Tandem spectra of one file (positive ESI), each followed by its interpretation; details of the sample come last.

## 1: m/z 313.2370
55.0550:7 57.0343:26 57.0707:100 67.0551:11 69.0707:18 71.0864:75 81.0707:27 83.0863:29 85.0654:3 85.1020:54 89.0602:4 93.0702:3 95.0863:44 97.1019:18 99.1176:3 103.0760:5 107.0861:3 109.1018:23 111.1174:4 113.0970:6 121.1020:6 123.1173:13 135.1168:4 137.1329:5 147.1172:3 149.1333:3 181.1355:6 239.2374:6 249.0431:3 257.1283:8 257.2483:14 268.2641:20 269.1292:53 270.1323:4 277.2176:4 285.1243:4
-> The ion is C18H33O4+. (p = 0.95). RT = 12.8 min.
Peaks:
- 55.0550 C4H7+
- 57.0343 C3H5O+
- 57.0707 C4H9+
- 67.0551 C5H7+
- 69.0707 C5H9+
- 71.0864 C5H11+
- 81.0707 C6H9+
- 83.0863 C6H11+
- 85.1020 C6H13+
- 95.0863 C7H11+
- 97.1019 C7H13+
- 103.0760 C5H11O2+
- 109.1018 C8H13+
- 111.1174 C8H15+
- 113.0970 C7H13O+
- 121.1020 C9H13+ (C9H20O4 lost)
- 123.1173 C9H15+ (C9H18O4 lost)
- 135.1168 C10H15+ (C8H18O4 lost)
- 137.1329 C10H17+ (C8H16O4 lost)
- 239.2374 C16H31O+ (C2H2O3 lost)
- 257.2483 C16H33O2+ (C2O2 lost)

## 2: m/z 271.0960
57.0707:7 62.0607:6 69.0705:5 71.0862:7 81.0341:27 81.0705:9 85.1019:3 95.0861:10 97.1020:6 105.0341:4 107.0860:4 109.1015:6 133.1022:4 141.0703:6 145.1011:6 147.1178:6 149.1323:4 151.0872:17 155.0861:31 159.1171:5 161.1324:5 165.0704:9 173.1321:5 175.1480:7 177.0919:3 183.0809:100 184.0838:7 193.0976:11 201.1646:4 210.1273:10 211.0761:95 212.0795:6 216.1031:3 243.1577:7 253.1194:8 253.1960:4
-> C16H15O4+; most likely C16H14O4 as [M+H]+. No structure assigned. (p = 0.92). RT = 12.9 min.
Ranked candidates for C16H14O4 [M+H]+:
- phenyl 2-acetyloxy-2-phenylacetate, CC(=O)OC(C(=O)Oc1ccccc1)c1ccccc1 42%
- something else 58%
Peaks:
- 57.0707 C4H9+
- 69.0705 C5H9+
- 81.0341 C5H5O+ (C11H10O3 lost)
- 81.0705 C6H9+ (C10H6O4 lost)
- 107.0860 C8H11+ (C8H4O4 lost)
- 141.0703 C11H9+ (C5H6O4 lost)
- 155.0861 C12H11+ (C4H4O4 lost)
- 165.0704 C13H9+ (C3H6O4 lost)
- 183.0809 C13H11O+ (C3H4O3 lost)
- 211.0761 C14H11O2+ (C2H4O2 lost)

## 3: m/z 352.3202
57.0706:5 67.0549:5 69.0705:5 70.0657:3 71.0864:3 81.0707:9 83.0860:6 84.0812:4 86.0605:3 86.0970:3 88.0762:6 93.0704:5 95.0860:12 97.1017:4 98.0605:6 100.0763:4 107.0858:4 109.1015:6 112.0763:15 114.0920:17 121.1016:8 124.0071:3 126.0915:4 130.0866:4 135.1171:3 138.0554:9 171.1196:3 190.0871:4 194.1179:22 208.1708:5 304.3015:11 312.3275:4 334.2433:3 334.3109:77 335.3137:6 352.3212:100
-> The ion is C22H42NO2+. (p = 0.99). RT = 13.0 min.
Peaks:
- 57.0706 C4H9+
- 67.0549 C5H7+
- 69.0705 C5H9+
- 81.0707 C6H9+
- 83.0860 C6H11+
- 84.0812 C5H10N+
- 86.0970 C5H12N+
- 88.0762 C4H10NO+
- 93.0704 C7H9+
- 95.0860 C7H11+
- 97.1017 C7H13+
- 98.0605 C5H8NO+
- 100.0763 C5H10NO+
- 107.0858 C8H11+
- 109.1015 C8H13+
- 112.0763 C6H10NO+
- 114.0920 C6H12NO+
- 121.1016 C9H13+
- 126.0915 C7H12NO+
- 130.0866 C6H12NO2+
- 135.1171 C10H15+
- 208.1708 C13H22NO+ (C9H20O lost)
- 304.3015 C21H38N+ (CH4O2 lost)
- 334.3109 C22H40NO+ (H2O lost)
- 352.3212 C22H42NO2+ precursor

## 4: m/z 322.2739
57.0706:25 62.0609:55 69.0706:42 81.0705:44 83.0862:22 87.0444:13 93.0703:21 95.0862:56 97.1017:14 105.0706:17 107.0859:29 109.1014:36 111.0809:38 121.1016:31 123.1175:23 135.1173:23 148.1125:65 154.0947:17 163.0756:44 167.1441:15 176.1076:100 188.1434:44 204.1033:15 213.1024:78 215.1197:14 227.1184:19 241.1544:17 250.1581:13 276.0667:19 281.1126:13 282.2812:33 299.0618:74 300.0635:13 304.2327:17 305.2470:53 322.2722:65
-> NAE 18:3, C20H35NO2, [M+H]+; N-acylethanolamine by its class-specific fragments. Double-bond position and branching are not determined. RT = 13.0 min.
Peaks:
- 57.0706 C4H9+
- 62.0609 C2H8NO+
- 69.0706 C5H9+
- 81.0705 C6H9+
- 83.0862 C6H11+
- 87.0444 C4H7O2+
- 93.0703 C7H9+
- 95.0862 C7H11+
- 97.1017 C7H13+
- 105.0706 C8H9+
- 107.0859 C8H11+
- 109.1014 C8H13+
- 111.0809 C7H11O+
- 121.1016 C9H13+
- 123.1175 C9H15+ (C11H21NO2 lost)
- 135.1173 C10H15+ (C10H21NO2 lost)
- 148.1125 C10H14N+ (C10H22O2 lost)
- 163.0756 C10H11O2+ (C10H25N lost)
- 167.1441 C11H19O+ (C9H17NO lost)
- 176.1076 C11H14NO+ (C9H22O lost)
- 322.2722 C20H36NO2+ precursor

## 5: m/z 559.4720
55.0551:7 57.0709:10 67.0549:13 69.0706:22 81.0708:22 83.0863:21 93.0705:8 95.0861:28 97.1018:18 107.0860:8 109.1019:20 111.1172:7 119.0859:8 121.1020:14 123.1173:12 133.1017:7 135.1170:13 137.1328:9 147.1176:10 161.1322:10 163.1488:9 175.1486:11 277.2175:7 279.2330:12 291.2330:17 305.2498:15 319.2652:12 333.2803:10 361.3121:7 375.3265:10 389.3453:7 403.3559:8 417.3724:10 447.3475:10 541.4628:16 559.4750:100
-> The ion is C36H63O4+. (p = 0.98). RT = 12.9 min.
Peaks:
- 55.0551 C4H7+
- 57.0709 C4H9+
- 67.0549 C5H7+
- 69.0706 C5H9+
- 81.0708 C6H9+
- 83.0863 C6H11+
- 93.0705 C7H9+
- 95.0861 C7H11+
- 97.1018 C7H13+
- 107.0860 C8H11+
- 109.1019 C8H13+
- 111.1172 C8H15+
- 119.0859 C9H11+
- 121.1020 C9H13+
- 123.1173 C9H15+
- 133.1017 C10H13+
- 135.1170 C10H15+
- 137.1328 C10H17+
- 147.1176 C11H15+
- 161.1322 C12H17+
- 163.1488 C12H19+
- 175.1486 C13H19+
- 277.2175 C18H29O2+
- 279.2330 C18H31O2+
- 291.2330 C19H31O2+
- 319.2652 C21H35O2+
- 333.2803 C22H37O2+
- 361.3121 C24H41O2+ (C12H22O2 lost)
- 375.3265 C25H43O2+ (C11H20O2 lost)
- 447.3475 C28H47O4+ (C8H16 lost)
- 541.4628 C36H61O3+ (H2O lost)
- 559.4750 C36H63O4+ precursor

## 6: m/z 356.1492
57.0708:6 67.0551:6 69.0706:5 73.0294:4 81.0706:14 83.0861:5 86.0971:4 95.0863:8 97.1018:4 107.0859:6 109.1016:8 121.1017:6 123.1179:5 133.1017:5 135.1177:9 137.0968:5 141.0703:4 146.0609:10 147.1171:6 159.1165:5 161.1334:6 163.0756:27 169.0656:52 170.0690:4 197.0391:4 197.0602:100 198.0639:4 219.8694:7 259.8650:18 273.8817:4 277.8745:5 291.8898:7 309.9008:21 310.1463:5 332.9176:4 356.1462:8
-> The ion is C20H22NO5+. (p = 0.99). RT = 12.9 min.
Peaks:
- 57.0708 C4H9+
- 67.0551 C5H7+
- 69.0706 C5H9+
- 73.0294 C3H5O2+
- 81.0706 C6H9+
- 83.0861 C6H11+
- 86.0971 C5H12N+
- 95.0863 C7H11+
- 97.1018 C7H13+
- 107.0859 C8H11+
- 109.1016 C8H13+
- 121.1017 C9H13+
- 123.1179 C9H15+
- 133.1017 C10H13+
- 135.1177 C10H15+
- 137.0968 C9H13O+
- 141.0703 C11H9+
- 146.0609 C9H8NO+
- 147.1171 C11H15+
- 159.1165 C12H15+ (C8H7NO5 lost)
- 161.1334 C12H17+ (C8H5NO5 lost)
- 163.0756 C10H11O2+ (C10H11NO3 lost)
- 169.0656 C12H9O+ (C8H13NO4 lost)
- 197.0602 C13H9O2+ (C7H13NO3 lost)

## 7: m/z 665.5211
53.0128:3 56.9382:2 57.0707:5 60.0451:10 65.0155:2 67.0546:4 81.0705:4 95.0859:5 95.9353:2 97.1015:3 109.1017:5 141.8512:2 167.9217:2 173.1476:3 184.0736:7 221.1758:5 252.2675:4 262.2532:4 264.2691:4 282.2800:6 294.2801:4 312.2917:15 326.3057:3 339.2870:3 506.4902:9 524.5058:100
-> The ion is C35H74N2O7P+. (p = 0.98). RT = 12.9 min.
Peaks:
- 57.0707 C4H9+
- 60.0451 C2H6NO+
- 95.0859 C7H11+
- 109.1017 C8H13+
- 184.0736 C5H15NO4P+
- 221.1758 C11H25O4+
- 282.2800 C18H36NO+
- 312.2917 C19H38NO2+
- 524.5058 C33H66NO3+ (C2H8NO4P lost)

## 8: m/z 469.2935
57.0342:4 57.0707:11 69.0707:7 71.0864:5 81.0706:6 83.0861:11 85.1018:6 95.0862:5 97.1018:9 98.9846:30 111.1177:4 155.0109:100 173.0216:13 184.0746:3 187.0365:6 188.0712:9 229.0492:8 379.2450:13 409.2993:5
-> Lipid LPG O-16:1 (C22H45O8P, [M+H]+); chains and positions are not fixed. (p = 0.91). RT = 12.9 min.
Peaks:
- 57.0342 C3H5O+
- 57.0707 C4H9+
- 69.0707 C5H9+
- 71.0864 C5H11+
- 81.0706 C6H9+
- 83.0861 C6H11+
- 85.1018 C6H13+
- 95.0862 C7H11+
- 97.1018 C7H13+
- 98.9846 H4O4P+
- 111.1177 C8H15+
- 155.0109 C3H8O5P+
- 173.0216 C3H10O6P+
- 187.0365 C4H12O6P+

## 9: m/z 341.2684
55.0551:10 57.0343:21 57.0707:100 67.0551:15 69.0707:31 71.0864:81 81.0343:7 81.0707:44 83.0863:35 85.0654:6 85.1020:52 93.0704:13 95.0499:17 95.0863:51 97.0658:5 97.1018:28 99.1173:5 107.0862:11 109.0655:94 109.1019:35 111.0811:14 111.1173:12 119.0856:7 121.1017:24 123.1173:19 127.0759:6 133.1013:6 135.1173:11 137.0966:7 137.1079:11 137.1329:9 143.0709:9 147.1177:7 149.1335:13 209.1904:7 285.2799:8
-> The ion is C20H37O4+. (p = 1.00). RT = 12.8 min.
Peaks:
- 55.0551 C4H7+
- 57.0343 C3H5O+
- 57.0707 C4H9+
- 67.0551 C5H7+
- 69.0707 C5H9+
- 71.0864 C5H11+
- 81.0343 C5H5O+
- 81.0707 C6H9+
- 83.0863 C6H11+
- 85.0654 C5H9O+
- 85.1020 C6H13+
- 93.0704 C7H9+
- 95.0499 C6H7O+
- 95.0863 C7H11+
- 97.0658 C6H9O+
- 97.1018 C7H13+
- 99.1173 C7H15+
- 107.0862 C8H11+
- 109.0655 C7H9O+
- 109.1019 C8H13+
- 111.0811 C7H11O+
- 111.1173 C8H15+
- 119.0856 C9H11+
- 121.1017 C9H13+
- 123.1173 C9H15+
- 127.0759 C7H11O2+
- 133.1013 C10H13+
- 135.1173 C10H15+
- 137.0966 C9H13O+
- 137.1329 C10H17+
- 143.0709 C7H11O3+ (C13H26O lost)
- 147.1177 C11H15+ (C9H22O4 lost)
- 149.1335 C11H17+ (C9H20O4 lost)
- 209.1904 C14H25O+ (C6H12O3 lost)
- 285.2799 C18H37O2+ (C2O2 lost)

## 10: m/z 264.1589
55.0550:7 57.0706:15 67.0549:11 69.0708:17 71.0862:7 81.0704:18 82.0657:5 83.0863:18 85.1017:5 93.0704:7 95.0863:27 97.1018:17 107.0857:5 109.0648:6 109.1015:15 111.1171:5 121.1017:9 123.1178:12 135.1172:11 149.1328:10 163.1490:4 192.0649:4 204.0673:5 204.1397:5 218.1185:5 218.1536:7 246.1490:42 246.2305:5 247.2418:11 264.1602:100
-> The ion is C15H22NO3+. (p = 0.99). RT = 12.9 min.
Peaks:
- 55.0550 C4H7+
- 57.0706 C4H9+
- 67.0549 C5H7+ (C10H15NO3 lost)
- 69.0708 C5H9+ (C10H13NO3 lost)
- 71.0862 C5H11+ (C10H11NO3 lost)
- 81.0704 C6H9+ (C9H13NO3 lost)
- 82.0657 C5H8N+ (C10H14O3 lost)
- 83.0863 C6H11+ (C9H11NO3 lost)
- 85.1017 C6H13+ (C9H9NO3 lost)
- 93.0704 C7H9+ (C8H13NO3 lost)
- 95.0863 C7H11+ (C8H11NO3 lost)
- 97.1018 C7H13+ (C8H9NO3 lost)
- 107.0857 C8H11+ (C7H11NO3 lost)
- 109.0648 C7H9O+ (C8H13NO2 lost)
- 109.1015 C8H13+ (C7H9NO3 lost)
- 111.1171 C8H15+ (C7H7NO3 lost)
- 121.1017 C9H13+ (C6H9NO3 lost)
- 123.1178 C9H15+ (C6H7NO3 lost)
- 135.1172 C10H15+ (C5H7NO3 lost)
- 149.1328 C11H17+ (C4H5NO3 lost)
- 163.1490 C12H19+ (C3H3NO3 lost)
- 204.1397 C13H18NO+ (C2H4O2 lost)
- 218.1185 C13H16NO2+ (C2H6O lost)
- 246.1490 C15H20NO2+ (H2O lost)
- 264.1602 C15H22NO3+ precursor

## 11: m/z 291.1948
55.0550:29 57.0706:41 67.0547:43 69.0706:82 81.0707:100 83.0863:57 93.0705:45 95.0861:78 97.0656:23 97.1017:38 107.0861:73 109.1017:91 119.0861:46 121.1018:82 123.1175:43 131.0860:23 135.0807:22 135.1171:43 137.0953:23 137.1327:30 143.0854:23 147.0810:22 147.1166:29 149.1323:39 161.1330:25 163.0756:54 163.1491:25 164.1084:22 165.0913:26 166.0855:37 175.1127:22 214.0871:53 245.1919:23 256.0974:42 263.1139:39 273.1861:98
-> The ion is C18H27O3+. (p = 0.99). RT = 13.0 min.
Peaks:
- 55.0550 C4H7+
- 57.0706 C4H9+
- 67.0547 C5H7+
- 69.0706 C5H9+
- 81.0707 C6H9+
- 83.0863 C6H11+
- 93.0705 C7H9+ (C11H18O3 lost)
- 95.0861 C7H11+ (C11H16O3 lost)
- 97.0656 C6H9O+ (C12H18O2 lost)
- 97.1017 C7H13+ (C11H14O3 lost)
- 107.0861 C8H11+ (C10H16O3 lost)
- 109.1017 C8H13+ (C10H14O3 lost)
- 119.0861 C9H11+ (C9H16O3 lost)
- 121.1018 C9H13+ (C9H14O3 lost)
- 123.1175 C9H15+ (C9H12O3 lost)
- 131.0860 C10H11+ (C8H16O3 lost)
- 135.0807 C9H11O+ (C9H16O2 lost)
- 135.1171 C10H15+ (C8H12O3 lost)
- 137.1327 C10H17+ (C8H10O3 lost)
- 143.0854 C11H11+ (C7H16O3 lost)
- 147.0810 C10H11O+ (C8H16O2 lost)
- 147.1166 C11H15+ (C7H12O3 lost)
- 149.1323 C11H17+ (C7H10O3 lost)
- 161.1330 C12H17+ (C6H10O3 lost)
- 163.0756 C10H11O2+ (C8H16O lost)
- 163.1491 C12H19+ (C6H8O3 lost)
- 165.0913 C10H13O2+ (C8H14O lost)
- 175.1127 C12H15O+ (C6H12O2 lost)
- 245.1919 C17H25O+ (CH2O2 lost)
- 273.1861 C18H25O2+ (H2O lost)

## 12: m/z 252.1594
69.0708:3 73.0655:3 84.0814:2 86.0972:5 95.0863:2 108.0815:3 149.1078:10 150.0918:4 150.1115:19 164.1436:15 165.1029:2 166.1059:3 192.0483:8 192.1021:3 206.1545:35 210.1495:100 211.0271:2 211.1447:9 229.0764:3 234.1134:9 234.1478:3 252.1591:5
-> C14H22NO3+; most likely C14H21NO3 as [M+H]+. No structure assigned. Class: Carboxylic acids and derivatives. (p = 0.91). RT = 12.8 min.
Peaks:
- 86.0972 C5H12N+ (C9H10O3 lost)
- 164.1436 C11H18N+ (C3H4O3 lost)
- 206.1545 C13H20NO+ (CH2O2 lost)
- 210.1495 C12H20NO2+ (C2H2O lost)
- 252.1591 C14H22NO3+ precursor

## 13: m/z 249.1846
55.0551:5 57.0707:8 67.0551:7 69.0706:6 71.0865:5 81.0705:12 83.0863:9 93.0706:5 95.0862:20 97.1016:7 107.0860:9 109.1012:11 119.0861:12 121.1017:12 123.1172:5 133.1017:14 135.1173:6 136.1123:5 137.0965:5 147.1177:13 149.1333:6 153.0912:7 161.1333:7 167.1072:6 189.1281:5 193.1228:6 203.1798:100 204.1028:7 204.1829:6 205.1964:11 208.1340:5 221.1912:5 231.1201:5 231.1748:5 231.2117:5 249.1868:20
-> C16H25O2+; most likely C16H24O2 as [M+H]+. No structure assigned. (p = 0.90). RT = 12.9 min.
Peaks:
- 55.0551 C4H7+ (C12H18O2 lost)
- 57.0707 C4H9+ (C12H16O2 lost)
- 67.0551 C5H7+ (C11H18O2 lost)
- 69.0706 C5H9+ (C11H16O2 lost)
- 71.0865 C5H11+ (C11H14O2 lost)
- 81.0705 C6H9+ (C10H16O2 lost)
- 83.0863 C6H11+ (C10H14O2 lost)
- 93.0706 C7H9+ (C9H16O2 lost)
- 95.0862 C7H11+ (C9H14O2 lost)
- 97.1016 C7H13+ (C9H12O2 lost)
- 107.0860 C8H11+ (C8H14O2 lost)
- 109.1012 C8H13+ (C8H12O2 lost)
- 119.0861 C9H11+ (C7H14O2 lost)
- 121.1017 C9H13+ (C7H12O2 lost)
- 123.1172 C9H15+ (C7H10O2 lost)
- 133.1017 C10H13+ (C6H12O2 lost)
- 135.1173 C10H15+ (C6H10O2 lost)
- 137.0965 C9H13O+ (C7H12O lost)
- 147.1177 C11H15+ (C5H10O2 lost)
- 149.1333 C11H17+ (C5H8O2 lost)
- 153.0912 C9H13O2+ (C7H12 lost)
- 161.1333 C12H17+ (C4H8O2 lost)
- 167.1072 C10H15O2+ (C6H10 lost)
- 189.1281 C13H17O+ (C3H8O lost)
- 193.1228 C12H17O2+ (C4H8 lost)
- 203.1798 C15H23+ (CH2O2 lost)
- 205.1964 C15H25+ (CO2 lost)
- 221.1912 C15H25O+ (CO lost)
- 231.1748 C16H23O+ (H2O lost)
- 249.1868 C16H25O2+ precursor

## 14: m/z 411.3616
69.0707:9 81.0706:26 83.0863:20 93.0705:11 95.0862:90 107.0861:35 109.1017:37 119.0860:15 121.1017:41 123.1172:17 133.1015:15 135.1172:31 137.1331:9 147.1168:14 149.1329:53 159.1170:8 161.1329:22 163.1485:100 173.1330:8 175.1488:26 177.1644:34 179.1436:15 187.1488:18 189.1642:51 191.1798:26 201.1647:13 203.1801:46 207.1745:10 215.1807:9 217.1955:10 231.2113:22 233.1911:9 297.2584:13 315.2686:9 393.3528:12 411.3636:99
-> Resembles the [M+H-H2O]+ spectrum of Beta-Boswellic acid (CC1CCC2(C)CCC3(C)C(=CCC4C5(C)CCC(O)C(C)(C(=O)O)C5CCC43C)C2C1C, m/z 439.3571); the precursor differs by -CO. That gives C29H47O+. The link is tentative. RT = 12.9 min.
Peaks:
- 69.0707 C5H9+
- 81.0706 C6H9+
- 83.0863 C6H11+
- 93.0705 C7H9+
- 95.0862 C7H11+
- 107.0861 C8H11+
- 109.1017 C8H13+
- 119.0860 C9H11+
- 121.1017 C9H13+
- 123.1172 C9H15+
- 133.1015 C10H13+
- 135.1172 C10H15+
- 137.1331 C10H17+
- 147.1168 C11H15+
- 149.1329 C11H17+
- 159.1170 C12H15+
- 161.1329 C12H17+
- 163.1485 C12H19+
- 173.1330 C13H17+
- 175.1488 C13H19+
- 177.1644 C13H21+
- 187.1488 C14H19+
- 189.1642 C14H21+
- 191.1798 C14H23+
- 201.1647 C15H21+
- 203.1801 C15H23+
- 207.1745 C14H23O+
- 215.1807 C16H23+ (C13H24O lost)
- 217.1955 C16H25+ (C13H22O lost)
- 231.2113 C17H27+ (C12H20O lost)
- 233.1911 C16H25O+ (C13H22 lost)
- 315.2686 C22H35O+ (C7H12 lost)
- 411.3636 C29H47O+ precursor

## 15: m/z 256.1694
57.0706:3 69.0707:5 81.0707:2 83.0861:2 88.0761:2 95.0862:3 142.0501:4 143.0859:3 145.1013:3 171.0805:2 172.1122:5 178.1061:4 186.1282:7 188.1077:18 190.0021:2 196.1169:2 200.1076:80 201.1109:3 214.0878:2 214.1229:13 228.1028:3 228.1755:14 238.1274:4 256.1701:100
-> The ion is C17H22NO+. (p = 0.99). RT = 12.8 min.
Peaks:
- 69.0707 C5H9+ (C12H13NO lost)
- 145.1013 C11H13+ (C6H9NO lost)
- 172.1122 C12H14N+ (C5H8O lost)
- 186.1282 C13H16N+ (C4H6O lost)
- 188.1077 C12H14NO+ (C5H8 lost)
- 200.1076 C13H14NO+ (C4H8 lost)
- 214.1229 C14H16NO+ (C3H6 lost)
- 228.1755 C16H22N+ (CO lost)
- 256.1701 C17H22NO+ precursor

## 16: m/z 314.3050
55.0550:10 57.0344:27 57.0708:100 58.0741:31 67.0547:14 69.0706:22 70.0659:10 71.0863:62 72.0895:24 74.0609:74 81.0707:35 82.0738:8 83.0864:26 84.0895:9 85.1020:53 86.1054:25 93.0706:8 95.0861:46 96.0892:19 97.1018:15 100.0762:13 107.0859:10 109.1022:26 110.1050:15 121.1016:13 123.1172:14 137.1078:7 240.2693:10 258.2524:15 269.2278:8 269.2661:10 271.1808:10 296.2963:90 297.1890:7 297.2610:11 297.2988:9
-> The ion is C19H40NO2+. (p = 1.00). RT = 12.8 min.
Peaks:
- 55.0550 C4H7+
- 57.0344 C3H5O+
- 57.0708 C4H9+
- 67.0547 C5H7+
- 69.0706 C5H9+
- 70.0659 C4H8N+
- 71.0863 C5H11+
- 74.0609 C3H8NO+
- 81.0707 C6H9+
- 83.0864 C6H11+
- 85.1020 C6H13+
- 93.0706 C7H9+
- 95.0861 C7H11+
- 97.1018 C7H13+
- 100.0762 C5H10NO+
- 107.0859 C8H11+
- 109.1022 C8H13+
- 121.1016 C9H13+ (C10H27NO2 lost)
- 123.1172 C9H15+ (C10H25NO2 lost)
- 240.2693 C16H34N+ (C3H6O2 lost)
- 296.2963 C19H38NO+ (H2O lost)

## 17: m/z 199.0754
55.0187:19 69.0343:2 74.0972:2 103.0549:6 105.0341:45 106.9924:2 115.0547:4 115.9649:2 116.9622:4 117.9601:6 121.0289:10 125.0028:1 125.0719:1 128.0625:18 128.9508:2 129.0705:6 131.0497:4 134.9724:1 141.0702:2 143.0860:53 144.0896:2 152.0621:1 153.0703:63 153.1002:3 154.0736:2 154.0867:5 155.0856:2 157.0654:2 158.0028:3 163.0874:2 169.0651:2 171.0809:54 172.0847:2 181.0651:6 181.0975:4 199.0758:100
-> The ion is C13H11O2+. (p = 1.00). RT = 12.9 min.
Peaks:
- 55.0187 C3H3O+ (C10H8O lost)
- 103.0549 C8H7+ (C5H4O2 lost)
- 105.0341 C7H5O+ (C6H6O lost)
- 115.0547 C9H7+ (C4H4O2 lost)
- 121.0289 C7H5O2+ (C6H6 lost)
- 128.0625 C10H8+•
- 129.0705 C10H9+ (C3H2O2 lost)
- 131.0497 C9H7O+ (C4H4O lost)
- 143.0860 C11H11+ (C2O2 lost)
- 153.0703 C12H9+ (CH2O2 lost)
- 171.0809 C12H11O+ (CO lost)
- 181.0651 C13H9O+ (H2O lost)
- 199.0758 C13H11O2+ precursor

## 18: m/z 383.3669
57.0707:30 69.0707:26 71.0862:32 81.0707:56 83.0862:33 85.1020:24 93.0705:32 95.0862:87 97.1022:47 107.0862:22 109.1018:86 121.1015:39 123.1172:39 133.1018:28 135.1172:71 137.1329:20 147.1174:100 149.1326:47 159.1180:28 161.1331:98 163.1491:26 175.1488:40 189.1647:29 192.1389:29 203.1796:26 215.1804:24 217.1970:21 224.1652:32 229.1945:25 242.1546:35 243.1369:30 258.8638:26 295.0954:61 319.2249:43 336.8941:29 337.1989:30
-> The ion is C28H47+. Class: Steroids and steroid derivatives. (p = 1.00). RT = 12.9 min.
Ranked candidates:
- Campesterol, CC(C)C(C)CCC(C)C1CCC2C3CC=C4CC(O)CCC4(C)C3CCC12C as [M+H-H2O]+ 26%
- 6alpha-hydroxycampestanol, CC(C)C(C)CCC(C)C1CCC2C3CC(O)C4CC(O)CCC4(C)C3CCC12C as [M+H-2H2O]+ 4%
- something else 70%
Peaks:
- 57.0707 C4H9+
- 69.0707 C5H9+
- 71.0862 C5H11+
- 81.0707 C6H9+
- 83.0862 C6H11+
- 85.1020 C6H13+
- 93.0705 C7H9+
- 95.0862 C7H11+
- 97.1022 C7H13+
- 107.0862 C8H11+
- 109.1018 C8H13+
- 121.1015 C9H13+
- 123.1172 C9H15+
- 133.1018 C10H13+
- 135.1172 C10H15+
- 137.1329 C10H17+
- 147.1174 C11H15+
- 149.1326 C11H17+
- 159.1180 C12H15+
- 161.1331 C12H17+
- 163.1491 C12H19+
- 175.1488 C13H19+
- 189.1647 C14H21+ (C14H26 lost)
- 203.1796 C15H23+ (C13H24 lost)
- 215.1804 C16H23+ (C12H24 lost)

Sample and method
Source given for the study: cereal vinegar sediment (food)
MS platform: Q Exactive HF-X
Extract: 80% methanol
Method: positive mode, HSS T3, Q Exactive HF-X
Material: cereal vinegar sediment
Project: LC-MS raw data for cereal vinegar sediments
